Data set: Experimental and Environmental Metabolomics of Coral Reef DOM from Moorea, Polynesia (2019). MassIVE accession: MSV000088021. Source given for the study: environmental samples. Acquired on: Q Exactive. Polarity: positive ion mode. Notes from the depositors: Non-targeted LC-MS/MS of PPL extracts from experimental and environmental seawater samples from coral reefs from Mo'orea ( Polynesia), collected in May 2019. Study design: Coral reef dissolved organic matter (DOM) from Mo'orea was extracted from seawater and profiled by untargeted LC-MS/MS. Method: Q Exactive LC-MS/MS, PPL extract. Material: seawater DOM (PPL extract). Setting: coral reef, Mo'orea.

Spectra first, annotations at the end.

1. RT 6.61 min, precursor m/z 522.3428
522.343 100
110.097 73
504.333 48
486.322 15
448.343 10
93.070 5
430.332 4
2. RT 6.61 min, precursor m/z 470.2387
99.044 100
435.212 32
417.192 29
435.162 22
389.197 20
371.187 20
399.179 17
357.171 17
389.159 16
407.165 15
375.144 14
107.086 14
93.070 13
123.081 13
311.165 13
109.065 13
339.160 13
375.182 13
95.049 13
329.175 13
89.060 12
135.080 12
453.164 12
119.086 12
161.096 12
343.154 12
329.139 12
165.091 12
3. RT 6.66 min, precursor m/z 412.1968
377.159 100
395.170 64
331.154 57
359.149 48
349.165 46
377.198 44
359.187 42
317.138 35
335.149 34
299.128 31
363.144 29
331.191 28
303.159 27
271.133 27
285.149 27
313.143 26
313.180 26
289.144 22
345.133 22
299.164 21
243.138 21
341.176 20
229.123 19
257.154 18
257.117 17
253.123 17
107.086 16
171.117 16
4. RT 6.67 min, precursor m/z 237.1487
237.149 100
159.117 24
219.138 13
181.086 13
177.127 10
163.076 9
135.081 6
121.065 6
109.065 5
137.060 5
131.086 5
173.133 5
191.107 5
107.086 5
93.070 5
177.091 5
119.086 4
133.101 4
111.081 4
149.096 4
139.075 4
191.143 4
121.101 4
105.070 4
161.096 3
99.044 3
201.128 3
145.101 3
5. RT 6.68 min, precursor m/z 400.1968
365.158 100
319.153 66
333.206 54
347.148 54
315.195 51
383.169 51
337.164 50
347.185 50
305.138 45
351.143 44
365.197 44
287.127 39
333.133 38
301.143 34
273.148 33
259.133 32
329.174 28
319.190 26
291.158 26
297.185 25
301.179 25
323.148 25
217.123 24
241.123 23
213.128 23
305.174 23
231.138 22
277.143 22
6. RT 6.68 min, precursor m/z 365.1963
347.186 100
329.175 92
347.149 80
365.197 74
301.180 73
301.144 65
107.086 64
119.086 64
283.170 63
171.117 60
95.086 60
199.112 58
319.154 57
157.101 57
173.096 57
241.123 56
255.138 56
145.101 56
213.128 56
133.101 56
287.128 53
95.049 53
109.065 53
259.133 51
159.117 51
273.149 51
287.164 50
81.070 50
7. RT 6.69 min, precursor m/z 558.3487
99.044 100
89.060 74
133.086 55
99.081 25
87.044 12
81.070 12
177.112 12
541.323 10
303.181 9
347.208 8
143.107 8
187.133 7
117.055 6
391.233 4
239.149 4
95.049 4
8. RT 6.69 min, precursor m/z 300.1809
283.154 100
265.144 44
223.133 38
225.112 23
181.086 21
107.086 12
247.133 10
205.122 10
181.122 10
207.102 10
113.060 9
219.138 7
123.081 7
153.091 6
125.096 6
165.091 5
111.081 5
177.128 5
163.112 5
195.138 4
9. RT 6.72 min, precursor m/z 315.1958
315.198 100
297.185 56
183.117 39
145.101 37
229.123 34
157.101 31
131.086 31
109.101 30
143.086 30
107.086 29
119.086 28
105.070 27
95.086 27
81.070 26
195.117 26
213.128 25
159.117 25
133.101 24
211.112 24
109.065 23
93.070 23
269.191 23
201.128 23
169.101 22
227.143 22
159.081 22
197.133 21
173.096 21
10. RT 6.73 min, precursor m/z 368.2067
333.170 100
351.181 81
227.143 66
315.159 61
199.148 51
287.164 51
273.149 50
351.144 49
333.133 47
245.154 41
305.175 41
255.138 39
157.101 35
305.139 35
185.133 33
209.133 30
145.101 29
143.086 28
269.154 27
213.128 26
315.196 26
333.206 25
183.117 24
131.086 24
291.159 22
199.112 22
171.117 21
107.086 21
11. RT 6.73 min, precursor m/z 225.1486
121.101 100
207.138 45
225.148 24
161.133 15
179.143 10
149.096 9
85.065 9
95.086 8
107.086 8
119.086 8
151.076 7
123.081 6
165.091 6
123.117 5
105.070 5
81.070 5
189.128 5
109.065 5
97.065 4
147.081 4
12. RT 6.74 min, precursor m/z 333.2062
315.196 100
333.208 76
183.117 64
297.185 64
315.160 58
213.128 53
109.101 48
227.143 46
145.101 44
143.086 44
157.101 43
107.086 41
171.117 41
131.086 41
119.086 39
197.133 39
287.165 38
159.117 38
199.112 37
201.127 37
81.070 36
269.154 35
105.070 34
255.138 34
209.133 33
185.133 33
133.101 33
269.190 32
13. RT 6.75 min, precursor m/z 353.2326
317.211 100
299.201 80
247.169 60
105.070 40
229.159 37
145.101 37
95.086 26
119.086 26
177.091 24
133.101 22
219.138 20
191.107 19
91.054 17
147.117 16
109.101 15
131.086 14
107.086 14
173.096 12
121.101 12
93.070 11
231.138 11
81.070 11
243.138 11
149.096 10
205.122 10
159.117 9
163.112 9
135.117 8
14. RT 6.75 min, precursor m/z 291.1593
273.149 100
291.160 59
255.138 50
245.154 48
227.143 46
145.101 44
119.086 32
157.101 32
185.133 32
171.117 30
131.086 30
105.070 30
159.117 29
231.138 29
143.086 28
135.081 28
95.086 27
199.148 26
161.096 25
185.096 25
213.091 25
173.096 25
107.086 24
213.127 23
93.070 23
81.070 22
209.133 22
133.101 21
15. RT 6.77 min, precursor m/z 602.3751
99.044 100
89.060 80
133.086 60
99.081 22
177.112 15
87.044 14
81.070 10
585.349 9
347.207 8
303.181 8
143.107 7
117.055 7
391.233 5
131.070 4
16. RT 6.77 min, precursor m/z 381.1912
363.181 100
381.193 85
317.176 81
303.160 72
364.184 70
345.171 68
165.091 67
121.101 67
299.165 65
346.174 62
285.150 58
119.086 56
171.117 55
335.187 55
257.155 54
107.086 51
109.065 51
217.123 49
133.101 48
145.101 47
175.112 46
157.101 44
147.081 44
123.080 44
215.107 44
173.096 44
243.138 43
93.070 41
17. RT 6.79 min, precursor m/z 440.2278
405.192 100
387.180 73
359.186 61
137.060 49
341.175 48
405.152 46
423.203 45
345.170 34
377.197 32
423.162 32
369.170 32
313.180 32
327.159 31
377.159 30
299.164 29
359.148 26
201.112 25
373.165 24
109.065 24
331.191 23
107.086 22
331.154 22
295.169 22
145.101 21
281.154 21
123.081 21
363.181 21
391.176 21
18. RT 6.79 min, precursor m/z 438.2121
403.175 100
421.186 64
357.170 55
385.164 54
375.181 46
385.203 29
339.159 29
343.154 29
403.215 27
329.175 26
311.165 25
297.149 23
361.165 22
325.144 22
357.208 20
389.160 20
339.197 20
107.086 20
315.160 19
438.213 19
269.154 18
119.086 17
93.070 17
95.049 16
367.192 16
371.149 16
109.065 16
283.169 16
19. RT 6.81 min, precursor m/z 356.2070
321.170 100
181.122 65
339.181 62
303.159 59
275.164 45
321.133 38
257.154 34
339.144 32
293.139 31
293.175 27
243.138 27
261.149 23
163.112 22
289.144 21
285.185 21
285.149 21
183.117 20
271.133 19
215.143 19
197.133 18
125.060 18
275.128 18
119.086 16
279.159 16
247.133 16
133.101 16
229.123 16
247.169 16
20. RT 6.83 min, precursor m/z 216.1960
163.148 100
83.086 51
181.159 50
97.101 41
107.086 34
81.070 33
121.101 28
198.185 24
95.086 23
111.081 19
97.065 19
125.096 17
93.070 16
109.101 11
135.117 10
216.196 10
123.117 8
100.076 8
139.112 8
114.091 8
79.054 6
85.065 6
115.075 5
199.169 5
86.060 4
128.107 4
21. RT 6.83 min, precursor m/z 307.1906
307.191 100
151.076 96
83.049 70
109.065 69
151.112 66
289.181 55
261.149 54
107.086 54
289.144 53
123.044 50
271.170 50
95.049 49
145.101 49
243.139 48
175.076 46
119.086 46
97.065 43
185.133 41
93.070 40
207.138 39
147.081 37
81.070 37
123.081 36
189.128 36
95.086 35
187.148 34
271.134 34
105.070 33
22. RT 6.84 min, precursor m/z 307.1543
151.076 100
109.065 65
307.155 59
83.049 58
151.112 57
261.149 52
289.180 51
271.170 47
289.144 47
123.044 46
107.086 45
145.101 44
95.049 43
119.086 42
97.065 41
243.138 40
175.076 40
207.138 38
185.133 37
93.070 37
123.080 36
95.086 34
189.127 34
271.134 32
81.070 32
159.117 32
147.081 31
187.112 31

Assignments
1 (522.3428): Composition C29H48NO7+; not identified further.
Fragment ions: 93.070 C7H9+; 110.097 C7H12N+; 430.332 C27H44NO3+ loss of C2H4O4; 448.343 C27H46NO4+ loss of C2H2O3; 486.322 C29H44NO5+ loss of 2 H2O; 504.333 C29H46NO6+ loss of H2O; 522.343 precursor
2 (470.2387): Likely formula C23H32O9 ([M+NH4]+, ion C23H36NO9+). Confidence 0.96.
Fragment ions: 89.060 C4H9O2+; 93.070 C7H9+; 95.049 C6H7O+; 99.044 C5H7O2+; 107.086 C8H11+; 109.065 C7H9O+; 119.086 C9H11+; 123.081 C8H11O+; 135.080 C9H11O+; 161.096 C11H13O+; 165.091 C10H13O2+; 311.165 C20H23O3+; 329.175 C20H25O4+; 339.160 C21H23O4+; 343.154 C20H23O5+; 357.171 C21H25O5+; 371.187 C22H27O5+ loss of CH9NO4; 375.144 C20H23O7+ loss of C3H13NO2; 375.182 C21H27O6+ loss of C2H9NO3; 389.159 C21H25O7+ loss of C2H11NO2; 389.197 C22H29O6+ loss of CH7NO3; 399.179 C23H27O6+ loss of H9NO3; 417.192 C23H29O7+ loss of 2 H2O + NH3
3 (412.1968): Likely formula C20H26O8 ([M+NH4]+, ion C20H30NO8+).
Fragment ions: 107.086 C8H11+; 171.117 C13H15+; 229.123 C15H17O2+; 243.138 C16H19O2+; 253.123 C17H17O2+; 257.154 C17H21O2+; 271.133 C17H19O3+; 285.149 C18H21O3+; 289.144 C17H21O4+; 299.128 C18H19O4+; 299.164 C19H23O3+; 303.159 C18H23O4+; 313.143 C19H21O4+ loss of CH9NO4; 317.138 C18H21O5+ loss of C2H9NO3; 331.154 C19H23O5+ loss of CH7NO3; 335.149 C18H23O6+ loss of C2H7NO2; 345.133 C19H21O6+ loss of CH9NO2; 349.165 C19H25O6+ loss of CH5NO2; 359.149 C20H23O6+ loss of 2 H2O + NH3; 363.144 C19H23O7+ loss of CH7NO; 377.159 C20H25O7+ loss of H2O + NH3; 395.170 C20H27O8+ loss of NH3
4 (237.1487): Level 3: related to the [M+H]+ ion of parthenolide, C=C1C(=O)OC2C1CCC(C)=CCCC1(C)OC21, with -C (-12.0000 Da). That gives C14H20O3 ([M+H]+). Treat the relationship as a lead only.
Fragment ions: 93.070 C7H9+; 105.070 C8H9+; 107.086 C8H11+; 109.065 C7H9O+; 111.081 C7H11O+; 119.086 C9H11+; 121.065 C8H9O+; 121.101 C9H13+; 131.086 C10H11+; 133.101 C10H13+; 135.081 C9H11O+; 137.060 C8H9O2+; 139.075 C8H11O2+ loss of C6H10O; 145.101 C11H13+ loss of C3H8O3; 149.096 C10H13O+ loss of C4H8O2; 159.117 C12H15+ loss of C2H6O3; 161.096 C11H13O+ loss of C3H8O2; 163.076 C10H11O2+ loss of C4H10O; 173.133 C13H17+ loss of CH2O2 + H2O; 177.091 C11H13O2+ loss of C3H8O; 177.127 C12H17O+ loss of C2H4O2; 191.107 C12H15O2+ loss of C2H6O; 191.143 C13H19O+ loss of CH2O2; 201.128 C14H17O+ loss of 2 H2O; 219.138 C14H19O2+ loss of H2O; 237.149 precursor
5 (400.1968): Likely formula C19H26O8 ([M+NH4]+, ion C19H30NO8+). Confidence 0.95.
Fragment ions: 213.128 C15H17O+; 217.123 C14H17O2+; 231.138 C15H19O2+; 241.123 C16H17O2+; 259.133 C16H19O3+; 273.148 C17H21O3+; 277.143 C16H21O4+; 287.127 C17H19O4+; 291.158 C17H23O4+; 301.143 C18H21O4+ loss of CH9NO4; 305.138 C17H21O5+ loss of C2H9NO3; 305.174 C18H25O4+ loss of CH5NO4; 319.153 C18H23O5+ loss of CH7NO3; 323.148 C17H23O6+ loss of C2H7NO2; 333.133 C18H21O6+ loss of CH9NO2; 337.164 C18H25O6+ loss of CH5NO2; 347.148 C19H23O6+ loss of 2 H2O + NH3; 351.143 C18H23O7+ loss of CH7NO; 365.158 C19H25O7+ loss of H2O + NH3; 383.169 C19H27O8+ loss of NH3
6 (365.1963): Likely formula C20H28O6 ([M+H]+, ion C20H29O6+).
Fragment ions: 81.070 C6H9+; 95.049 C6H7O+; 95.086 C7H11+; 107.086 C8H11+; 109.065 C7H9O+; 119.086 C9H11+; 133.101 C10H13+; 145.101 C11H13+; 157.101 C12H13+; 159.117 C12H15+; 171.117 C13H15+; 173.096 C12H13O+; 199.112 C14H15O+; 213.128 C15H17O+; 255.138 C17H19O2+; 259.133 C16H19O3+; 273.149 C17H21O3+ loss of C3H8O3; 283.170 C19H23O2+ loss of CH6O4; 287.128 C17H19O4+ loss of C3H10O2; 287.164 C18H23O3+ loss of C2H6O3; 301.144 C18H21O4+ loss of C2H8O2; 301.180 C19H25O3+ loss of CH2O2 + H2O; 319.154 C18H23O5+ loss of C2H6O; 329.175 C20H25O4+ loss of 2 H2O; 347.186 C20H27O5+ loss of H2O; 365.197 precursor
7 (558.3487): Likely formula C25H48O12 ([M+NH4]+, ion C25H52NO12+).
Fragment ions: 81.070 C6H9+; 87.044 C4H7O2+; 89.060 C4H9O2+; 95.049 C6H7O+; 99.044 C5H7O2+; 99.081 C6H11O+; 117.055 C5H9O3+; 133.086 C6H13O3+; 143.107 C8H15O2+; 177.112 C8H17O4+; 187.133 C10H19O3+; 239.149 C10H23O6+; 303.181 C15H27O6+; 541.323 C25H49O12+ loss of NH3
8 (300.1809): Likely formula C15H22O5 ([M+NH4]+, ion C15H26NO5+).
Fragment ions: 107.086 C8H11+; 111.081 C7H11O+; 113.060 C6H9O2+; 123.081 C8H11O+; 125.096 C8H13O+; 153.091 C9H13O2+; 163.112 C11H15O+; 165.091 C10H13O2+; 177.128 C12H17O+; 181.086 C10H13O3+; 181.122 C11H17O2+; 195.138 C12H19O2+; 205.122 C13H17O2+ loss of C2H9NO3; 207.102 C12H15O3+ loss of C3H11NO2; 219.138 C14H19O2+ loss of CH7NO3; 223.133 C13H19O3+ loss of C2H7NO2; 225.112 C12H17O4+ loss of C3H9NO; 247.133 C15H19O3+ loss of 2 H2O + NH3; 265.144 C15H21O4+ loss of H2O + NH3; 283.154 C15H23O5+ loss of NH3
9 (315.1958): No confident match or formula.
10 (368.2067): Likely formula C19H26O6 ([M+NH4]+, ion C19H30NO6+). Confidence 1.00.
Fragment ions: 107.086 C8H11+; 131.086 C10H11+; 143.086 C11H11+; 145.101 C11H13+; 157.101 C12H13+; 171.117 C13H15+; 183.117 C14H15+; 185.133 C14H17+; 199.112 C14H15O+; 199.148 C15H19+; 209.133 C16H17+; 227.143 C16H19O+; 245.154 C16H21O2+; 255.138 C17H19O2+; 269.154 C18H21O2+ loss of CH9NO4; 273.149 C17H21O3+ loss of C2H9NO3; 287.164 C18H23O3+ loss of CH7NO3; 291.159 C17H23O4+ loss of C2H7NO2; 305.139 C17H21O5+ loss of C2H9NO; 305.175 C18H25O4+ loss of CH5NO2; 315.159 C19H23O4+ loss of 2 H2O + NH3; 333.170 C19H25O5+ loss of H2O + NH3; 351.181 C19H27O6+ loss of NH3
11 (225.1486): Likely formula C13H20O3 ([M+H]+, ion C13H21O3+).
Fragment ions: 81.070 C6H9+; 85.065 C5H9O+; 95.086 C7H11+; 97.065 C6H9O+; 105.070 C8H9+; 107.086 C8H11+; 109.065 C7H9O+; 119.086 C9H11+; 121.101 C9H13+; 123.081 C8H11O+; 123.117 C9H15+; 147.081 C10H11O+ loss of C3H10O2; 149.096 C10H13O+ loss of C3H8O2; 151.076 C9H11O2+ loss of C4H10O; 161.133 C12H17+ loss of CH2O2 + H2O; 165.091 C10H13O2+ loss of C3H8O; 179.143 C12H19O+ loss of CH2O2; 189.128 C13H17O+ loss of 2 H2O; 207.138 C13H19O2+ loss of H2O; 225.148 precursor
12 (333.2062): Composition C20H29O4+; not identified further.
Fragment ions: 81.070 C6H9+; 105.070 C8H9+; 107.086 C8H11+; 109.101 C8H13+; 119.086 C9H11+; 131.086 C10H11+; 133.101 C10H13+; 143.086 C11H11+; 145.101 C11H13+; 157.101 C12H13+; 159.117 C12H15+; 171.117 C13H15+; 183.117 C14H15+; 185.133 C14H17+; 197.133 C15H17+; 199.112 C14H15O+; 201.127 C14H17O+; 213.128 C15H17O+; 227.143 C16H19O+; 255.138 C17H19O2+ loss of C3H10O2; 269.154 C18H21O2+ loss of C2H8O2; 269.190 C19H25O+ loss of CH2O2 + H2O; 287.165 C18H23O3+ loss of C2H6O; 297.185 C20H25O2+ loss of 2 H2O; 315.196 C20H27O3+ loss of H2O; 333.208 precursor
13 (353.2326): Likely formula C20H32O5 ([M+H]+, ion C20H33O5+).
Fragment ions: 81.070 C6H9+; 91.054 C7H7+; 93.070 C7H9+; 95.086 C7H11+; 105.070 C8H9+; 107.086 C8H11+; 109.101 C8H13+; 119.086 C9H11+; 121.101 C9H13+; 131.086 C10H11+; 133.101 C10H13+; 135.117 C10H15+; 145.101 C11H13+; 147.117 C11H15+; 149.096 C10H13O+; 159.117 C12H15+; 163.112 C11H15O+; 173.096 C12H13O+; 177.091 C11H13O2+; 191.107 C12H15O2+; 205.122 C13H17O2+; 219.138 C14H19O2+; 247.169 C16H23O2+; 299.201 C20H27O2+ loss of 3 H2O; 317.211 C20H29O3+ loss of 2 H2O
14 (291.1593): Composition C17H23O4+; not identified further. Confidence 1.00. Possibly an in-source product of 10.
Fragment ions: 81.070 C6H9+; 93.070 C7H9+; 95.086 C7H11+; 105.070 C8H9+; 107.086 C8H11+; 119.086 C9H11+; 131.086 C10H11+; 133.101 C10H13+; 135.081 C9H11O+; 143.086 C11H11+; 145.101 C11H13+; 157.101 C12H13+; 159.117 C12H15+; 161.096 C11H13O+; 171.117 C13H15+; 173.096 C12H13O+; 185.096 C13H13O+; 185.133 C14H17+; 199.148 C15H19+ loss of C2H4O4; 209.133 C16H17+ loss of CH6O4; 213.091 C14H13O2+ loss of C3H10O2; 213.127 C15H17O+ loss of C2H6O3; 227.143 C16H19O+ loss of CH2O2 + H2O; 231.138 C15H19O2+ loss of C2H4O2; 245.154 C16H21O2+ loss of CH2O2; 255.138 C17H19O2+ loss of 2 H2O; 273.149 C17H21O3+ loss of H2O; 291.160 precursor
15 (602.3751): Likely formula C27H52O13 ([M+NH4]+, ion C27H56NO13+). Confidence 1.00.
Fragment ions: 81.070 C6H9+; 87.044 C4H7O2+; 89.060 C4H9O2+; 99.044 C5H7O2+; 99.081 C6H11O+; 117.055 C5H9O3+; 131.070 C6H11O3+; 133.086 C6H13O3+; 143.107 C8H15O2+; 177.112 C8H17O4+; 303.181 C15H27O6+; 585.349 C27H53O13+ loss of NH3
16 (381.1912): No annotation.
17 (440.2278): Likely formula C22H30O8 ([M+NH4]+, ion C22H34NO8+).
Fragment ions: 107.086 C8H11+; 109.065 C7H9O+; 123.081 C8H11O+; 137.060 C8H9O2+; 145.101 C11H13+; 201.112 C10H17O4+; 281.154 C19H21O2+; 295.169 C20H23O2+; 299.164 C19H23O3+; 313.180 C20H25O3+; 327.159 C20H23O4+; 331.154 C19H23O5+; 331.191 C20H27O4+; 341.175 C21H25O4+ loss of CH9NO4; 345.170 C20H25O5+ loss of C2H9NO3; 359.148 C20H23O6+ loss of C2H11NO2; 359.186 C21H27O5+ loss of CH7NO3; 363.181 C20H27O6+ loss of C2H7NO2; 369.170 C22H25O5+ loss of H9NO3; 373.165 C21H25O6+ loss of CH9NO2; 377.159 C20H25O7+ loss of C2H9NO; 377.197 C21H29O6+ loss of CH5NO2; 387.180 C22H27O6+ loss of 2 H2O + NH3; 391.176 C21H27O7+ loss of CH7NO; 405.192 C22H29O7+ loss of H2O + NH3; 423.203 C22H31O8+ loss of NH3
18 (438.2121): Likely formula C22H28O8 ([M+NH4]+, ion C22H32NO8+).
Fragment ions: 93.070 C7H9+; 95.049 C6H7O+; 107.086 C8H11+; 109.065 C7H9O+; 119.086 C9H11+; 269.154 C18H21O2+; 283.169 C19H23O2+; 297.149 C19H21O3+; 311.165 C20H23O3+; 315.160 C19H23O4+; 325.144 C20H21O4+; 329.175 C20H25O4+; 339.159 C21H23O4+ loss of CH9NO4; 343.154 C20H23O5+ loss of C2H9NO3; 357.170 C21H25O5+ loss of CH7NO3; 361.165 C20H25O6+ loss of C2H7NO2; 371.149 C21H23O6+ loss of CH9NO2; 375.181 C21H27O6+ loss of CH5NO2; 385.164 C22H25O6+ loss of 2 H2O + NH3; 389.160 C21H25O7+ loss of CH7NO; 403.175 C22H27O7+ loss of H2O + NH3; 421.186 C22H29O8+ loss of NH3; 438.213 precursor
19 (356.2070): Likely formula C18H26O6 ([M+NH4]+, ion C18H30NO6+). Confidence 0.96.
Fragment ions: 119.086 C9H11+; 125.060 C7H9O2+; 133.101 C10H13+; 163.112 C11H15O+; 181.122 C11H17O2+; 183.117 C14H15+; 197.133 C15H17+; 215.143 C15H19O+; 229.123 C15H17O2+; 243.138 C16H19O2+; 247.133 C15H19O3+; 247.169 C16H23O2+; 257.154 C17H21O2+ loss of CH9NO4; 261.149 C16H21O3+ loss of C2H9NO3; 271.133 C17H19O3+ loss of CH11NO3; 275.128 C16H19O4+ loss of C2H11NO2; 275.164 C17H23O3+ loss of CH7NO3; 279.159 C16H23O4+ loss of C2H7NO2; 285.149 C18H21O3+ loss of H9NO3; 289.144 C17H21O4+ loss of CH9NO2; 293.139 C16H21O5+ loss of C2H9NO; 293.175 C17H25O4+ loss of CH5NO2; 303.159 C18H23O4+ loss of 2 H2O + NH3; 321.170 C18H25O5+ loss of H2O + NH3; 339.181 C18H27O6+ loss of NH3
20 (216.1960): Composition C12H26NO2+; not identified further.
Fragment ions: 79.054 C6H7+; 81.070 C6H9+; 83.086 C6H11+; 85.065 C5H9O+; 86.060 C4H8NO+; 93.070 C7H9+; 95.086 C7H11+; 97.065 C6H9O+; 97.101 C7H13+; 100.076 C5H10NO+; 107.086 C8H11+; 109.101 C8H13+; 111.081 C7H11O+; 114.091 C6H12NO+; 115.075 C6H11O2+; 121.101 C9H13+ loss of C3H13NO2; 123.117 C9H15+ loss of C3H11NO2; 128.107 C7H14NO+ loss of C5H12O; 135.117 C10H15+ loss of C2H11NO2; 139.112 C9H15O+ loss of C3H11NO; 163.148 C12H19+ loss of 2 H2O + NH3; 181.159 C12H21O+ loss of H2O + NH3; 198.185 C12H24NO+ loss of H2O; 199.169 C12H23O2+ loss of NH3; 216.196 precursor
21 (307.1906): Composition C18H27O4+; not identified further. Confidence 1.00.
Fragment ions: 81.070 C6H9+; 83.049 C5H7O+; 93.070 C7H9+; 95.049 C6H7O+; 95.086 C7H11+; 97.065 C6H9O+; 105.070 C8H9+; 107.086 C8H11+; 109.065 C7H9O+; 119.086 C9H11+; 123.044 C7H7O2+; 123.081 C8H11O+; 145.101 C11H13+; 147.081 C10H11O+; 151.076 C9H11O2+; 151.112 C10H15O+; 175.076 C11H11O2+; 185.133 C14H17+; 187.148 C14H19+; 189.128 C13H17O+; 207.138 C13H19O2+; 243.139 C16H19O2+ loss of C2H8O2; 261.149 C16H21O3+ loss of C2H6O; 271.170 C18H23O2+ loss of 2 H2O; 289.181 C18H25O3+ loss of H2O; 307.191 precursor
22 (307.1543): Composition C17H23O5+; not identified further.
Fragment ions: 81.070 C6H9+; 83.049 C5H7O+; 93.070 C7H9+; 95.049 C6H7O+; 95.086 C7H11+; 97.065 C6H9O+; 107.086 C8H11+; 109.065 C7H9O+; 119.086 C9H11+; 123.044 C7H7O2+; 123.080 C8H11O+; 145.101 C11H13+; 147.081 C10H11O+; 151.076 C9H11O2+; 151.112 C10H15O+; 159.117 C12H15+; 175.076 C11H11O2+; 185.133 C14H17+; 187.112 C13H15O+; 189.127 C13H17O+; 207.138 C13H19O2+; 243.138 C16H19O2+ loss of CH2O2 + H2O; 261.149 C16H21O3+ loss of CH2O2; 271.134 C17H19O3+ loss of 2 H2O; 289.144 C17H21O4+ loss of H2O; 307.155 precursor
